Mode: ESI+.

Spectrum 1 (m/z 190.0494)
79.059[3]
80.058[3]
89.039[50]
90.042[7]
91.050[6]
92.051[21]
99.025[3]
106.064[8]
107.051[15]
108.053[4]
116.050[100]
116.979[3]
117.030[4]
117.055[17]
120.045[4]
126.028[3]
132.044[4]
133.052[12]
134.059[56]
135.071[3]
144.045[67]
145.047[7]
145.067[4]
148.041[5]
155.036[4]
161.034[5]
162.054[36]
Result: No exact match. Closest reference: 3-Cyano-7-hydroxycoumarin, N#Cc1cc2ccc(O)cc2oc1=O ([M+H]+ 188.0342), shifted by +2.0157 (+H2). (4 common, 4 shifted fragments) Formula C10H7NO3, [M+H]+. Probably two more hydrogens (a reduced form); the site is not known. Treat the relationship as a lead only. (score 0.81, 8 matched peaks). Retention 2.8 min.
Annotated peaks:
162.054 = C9H8NO2+ (CO lost)
144.045 = C9H6NO+ (CH2O2 lost)
134.059 = C8H8NO+ (C2O2 lost)
132.044 = C8H6NO+ (C2H2O2 lost)
116.050 = C8H6N+ (C2H2O3 lost)
106.064 = C7H8N+ (C3O3 lost)
89.039 = C7H5+ (C3H3NO3 lost)

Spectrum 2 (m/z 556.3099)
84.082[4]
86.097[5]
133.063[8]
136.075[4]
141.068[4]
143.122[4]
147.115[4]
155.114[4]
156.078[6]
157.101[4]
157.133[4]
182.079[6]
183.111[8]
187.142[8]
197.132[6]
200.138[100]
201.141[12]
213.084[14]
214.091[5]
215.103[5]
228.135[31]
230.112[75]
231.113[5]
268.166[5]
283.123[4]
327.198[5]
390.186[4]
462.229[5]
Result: Likely formula C24H41N7O8 ([M+H]+, ion C24H42N7O8+). Confidence 0.95. Retention 3.0 min.
Annotated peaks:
462.229 = C17H32N7O8+ (C7H10 lost)
390.186 = C16H28N3O8+ (C8H14N4 lost)
327.198 = C10H27N6O6+
200.138 = C9H18N3O2+
197.132 = C15H17+
86.097 = C5H12N+
Candidates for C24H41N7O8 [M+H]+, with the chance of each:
CCC(C)C(NC(=O)C(N)CC(N)=O)C(=O)NC(C(=O)N1CCCC1C(=O)NC(CC(N)=O)C(=O)O)C(C)C (in silico) 0.14
CC(C)CC(NC(=O)C(N)CC(N)=O)C(=O)NC(C(=O)N1CCCC1C(=O)NC(CC(N)=O)C(=O)O)C(C)C (in silico) 0.05
CC(NC(=O)CN)C(=O)NC(C(=O)NC(C(=O)N1CCCC1C(=O)NC(CC(N)=O)C(=O)O)C(C)C)C(C)C 0.04
not listed 0.77

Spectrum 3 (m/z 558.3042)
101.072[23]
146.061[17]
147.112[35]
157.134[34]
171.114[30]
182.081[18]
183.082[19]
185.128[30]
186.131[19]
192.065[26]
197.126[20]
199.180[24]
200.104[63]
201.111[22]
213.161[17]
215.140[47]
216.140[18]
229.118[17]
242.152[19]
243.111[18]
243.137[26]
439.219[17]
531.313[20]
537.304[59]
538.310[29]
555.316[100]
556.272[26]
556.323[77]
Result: Unknown. Retention 3.2 min.

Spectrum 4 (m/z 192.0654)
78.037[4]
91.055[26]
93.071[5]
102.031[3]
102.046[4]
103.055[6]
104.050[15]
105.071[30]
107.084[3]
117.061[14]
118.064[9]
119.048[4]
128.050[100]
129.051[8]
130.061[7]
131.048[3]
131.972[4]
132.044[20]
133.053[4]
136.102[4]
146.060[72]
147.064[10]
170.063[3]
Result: Ion formula C10H10NO3+; adduct and structure open. This ion alone may not settle the call. Confidence 0.95. Retention 3.3 min.
Annotated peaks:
146.060 = C9H8NO+ (CH2O2 lost)
132.044 = C8H6NO+ (C2H4O2 lost)
128.050 = C9H6N+ (CH2O2 + H2O lost)
104.050 = C7H6N+ (C3H4O3 lost)

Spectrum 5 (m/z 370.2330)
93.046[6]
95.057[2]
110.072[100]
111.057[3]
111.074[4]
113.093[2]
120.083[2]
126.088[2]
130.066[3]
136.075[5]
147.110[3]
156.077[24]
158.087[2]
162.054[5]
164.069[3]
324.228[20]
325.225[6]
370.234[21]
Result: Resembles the [M+H]+ spectrum of His-C8:0 (CCCCCCCC(=O)NC(Cc1ncc[nH]1)C(=O)O, m/z 282.1812); the precursor differs by +C4H8O2. 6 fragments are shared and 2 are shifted. Formula C18H31N3O5, [M+H]+. Treat the relationship as a lead only. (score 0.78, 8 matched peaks). Retention 3.3 min.
Annotated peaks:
370.234 = precursor
324.228 = C17H30N3O3+ (CH2O2 lost)
156.077 = C6H10N3O2+
110.072 = C5H8N3+

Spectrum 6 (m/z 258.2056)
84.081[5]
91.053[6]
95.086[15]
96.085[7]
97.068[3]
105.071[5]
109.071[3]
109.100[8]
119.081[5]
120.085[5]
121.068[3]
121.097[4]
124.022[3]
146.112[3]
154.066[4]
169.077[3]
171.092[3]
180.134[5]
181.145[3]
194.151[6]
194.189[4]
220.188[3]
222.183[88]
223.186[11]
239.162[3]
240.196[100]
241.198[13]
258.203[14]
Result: Ion formula C14H28NO3+; adduct and structure open. Confidence 0.99. Retention 3.4 min.
Annotated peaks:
240.196 = C14H26NO2+ (H2O lost)
109.100 = C8H13+ (C6H15NO3 lost)
95.086 = C7H11+ (C7H17NO3 lost)
91.053 = C7H7+ (C7H21NO3 lost)
84.081 = C5H10N+ (C9H18O3 lost)

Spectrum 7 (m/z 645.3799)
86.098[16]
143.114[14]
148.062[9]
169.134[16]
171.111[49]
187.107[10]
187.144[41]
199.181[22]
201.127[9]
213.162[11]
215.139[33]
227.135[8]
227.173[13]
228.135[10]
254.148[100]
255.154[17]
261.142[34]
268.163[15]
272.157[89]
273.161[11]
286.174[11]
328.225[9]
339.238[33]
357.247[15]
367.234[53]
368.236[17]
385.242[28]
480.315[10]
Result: Likely formula C29H52N6O10 ([M+H]+, ion C29H53N6O10+). Confidence 0.97. Retention 3.4 min.
Annotated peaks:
286.174 = C11H22N6O3+•
272.157 = C7H22N5O6+
227.135 = C6H19N4O5+
215.139 = C10H19N2O3+
201.127 = C14H17O+
199.181 = C11H23N2O+
187.144 = C9H19N2O2+
187.107 = C8H15N2O3+
169.134 = C9H17N2O+
148.062 = C6H6N5+

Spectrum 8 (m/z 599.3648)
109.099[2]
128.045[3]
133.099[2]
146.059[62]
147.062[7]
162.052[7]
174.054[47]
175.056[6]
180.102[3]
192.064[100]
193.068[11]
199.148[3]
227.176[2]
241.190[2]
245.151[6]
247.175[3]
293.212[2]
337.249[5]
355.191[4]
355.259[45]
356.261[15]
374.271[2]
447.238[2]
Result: Likely formula C34H47NO7 ([M+NH4]+, ion C34H51N2O7+). Confidence 0.95. Retention 6.3 min.
Annotated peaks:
355.259 = C19H35N2O4+
337.249 = C19H33N2O3+
245.151 = C11H21N2O4+
174.054 = C10H8NO2+
Candidates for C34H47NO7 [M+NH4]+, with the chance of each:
CC(CCC(=O)O)C1CCC2C3C(O)CC4CC(OC(=O)CC5C(=O)Nc6ccccc65)CCC4(C)C3CC(O)C12C (in silico) 0.15
not listed 0.85

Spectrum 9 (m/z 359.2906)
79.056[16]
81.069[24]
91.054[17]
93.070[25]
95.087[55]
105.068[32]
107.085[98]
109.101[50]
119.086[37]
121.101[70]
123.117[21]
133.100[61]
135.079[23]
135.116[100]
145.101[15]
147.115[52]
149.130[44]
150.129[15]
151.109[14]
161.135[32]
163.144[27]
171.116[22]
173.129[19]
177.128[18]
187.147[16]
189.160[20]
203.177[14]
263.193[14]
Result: Level 4: C22H40NaO2+. Retention 7.1 min.
Annotated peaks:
187.147 = C14H19+ (C8H21NaO2 lost)
177.128 = C12H17O+ (C10H23NaO lost)
151.109 = C8H16NaO+
145.101 = C11H13+
135.116 = C10H15+
135.079 = C7H12NaO+
133.100 = C10H13+
123.117 = C9H15+
121.101 = C9H13+
119.086 = C9H11+
109.101 = C8H13+
107.085 = C8H11+
93.070 = C7H9+
91.054 = C7H7+
81.069 = C6H9+

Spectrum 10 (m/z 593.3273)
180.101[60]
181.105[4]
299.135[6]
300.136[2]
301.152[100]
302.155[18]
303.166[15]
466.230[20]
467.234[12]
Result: Likely formula C33H44N4O6 ([M+H]+, ion C33H45N4O6+). Confidence 0.95. Retention 7.1 min.
Annotated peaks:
467.234 = C30H31N2O3+ (C3H14N2O3 lost)
303.166 = C12H23N4O5+
299.135 = C12H19N4O5+
180.101 = C10H14NO2+
Candidates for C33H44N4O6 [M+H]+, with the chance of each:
Urobilinogen, CCC1=C(C)C(Cc2[nH]c(Cc3[nH]c(CC4NC(=O)C(C)=C4CC)c(C)c3CCC(=O)O)c(CCC(=O)O)c2C)NC1=O 0.45
not listed 0.55

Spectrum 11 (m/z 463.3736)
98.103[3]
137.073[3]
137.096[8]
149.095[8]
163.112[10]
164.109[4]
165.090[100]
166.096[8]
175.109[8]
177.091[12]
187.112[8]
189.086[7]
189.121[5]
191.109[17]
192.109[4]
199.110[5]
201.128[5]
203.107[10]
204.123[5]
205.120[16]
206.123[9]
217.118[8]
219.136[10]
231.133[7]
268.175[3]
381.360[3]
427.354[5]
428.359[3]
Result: Likely formula C29H50O4 ([M+H]+, ion C29H51O4+). Confidence 0.94. Retention 8.5 min.
Annotated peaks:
427.354 = C29H47O2+ (2 H2O lost)
203.107 = C13H15O2+
201.128 = C14H17O+
199.110 = C14H15O+
187.112 = C13H15O+
177.091 = C11H13O2+
165.090 = C10H13O2+
163.112 = C11H15O+
149.095 = C10H13O+
137.096 = C9H13O+
Candidates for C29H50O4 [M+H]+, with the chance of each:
Cc1c(C)c2c(c(C)c1O)CCC(C)(CCCC(C)CCCC(C)(O)CCCC(C)(C)O)O2 0.22
Cc1c(C)c2c(c(C)c1O)CCC(C)(CCCC(C)CC(O)CC(C)CCCC(C)(C)O)O2 0.05
CC1=C(C)C(=O)C(CCC(C)(O)CCCC(C)CCCC(C)CCCC(C)CO)=C(C)C1=O 0.04
not listed 0.69

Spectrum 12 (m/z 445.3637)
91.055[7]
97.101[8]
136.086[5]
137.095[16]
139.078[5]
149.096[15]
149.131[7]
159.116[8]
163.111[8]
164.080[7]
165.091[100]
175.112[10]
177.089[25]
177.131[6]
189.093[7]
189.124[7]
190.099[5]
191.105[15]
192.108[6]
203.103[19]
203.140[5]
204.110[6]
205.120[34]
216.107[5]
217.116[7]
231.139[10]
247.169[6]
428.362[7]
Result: Ion formula C29H49O3+; adduct and structure open. Confidence 1.00. Retention 9.2 min.
Annotated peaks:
247.169 = C16H23O2+ (C13H26O lost)
231.139 = C15H19O2+
175.112 = C12H15O+
165.091 = C10H13O2+
163.111 = C11H15O+
159.116 = C12H15+
149.096 = C10H13O+
97.101 = C7H13+
91.055 = C7H7+

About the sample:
Species: Mus musculus
Mass spectrometer: maXis
Preparation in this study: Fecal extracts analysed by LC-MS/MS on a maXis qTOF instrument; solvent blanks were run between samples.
This injection: material: feces; time: before antibiotics; treatment: antibiotics (ampicillin, vancomycin, neomycin, metronidazole) and bile acid gavage; method: maXis qTOF, LC-MS/MS
Dataset: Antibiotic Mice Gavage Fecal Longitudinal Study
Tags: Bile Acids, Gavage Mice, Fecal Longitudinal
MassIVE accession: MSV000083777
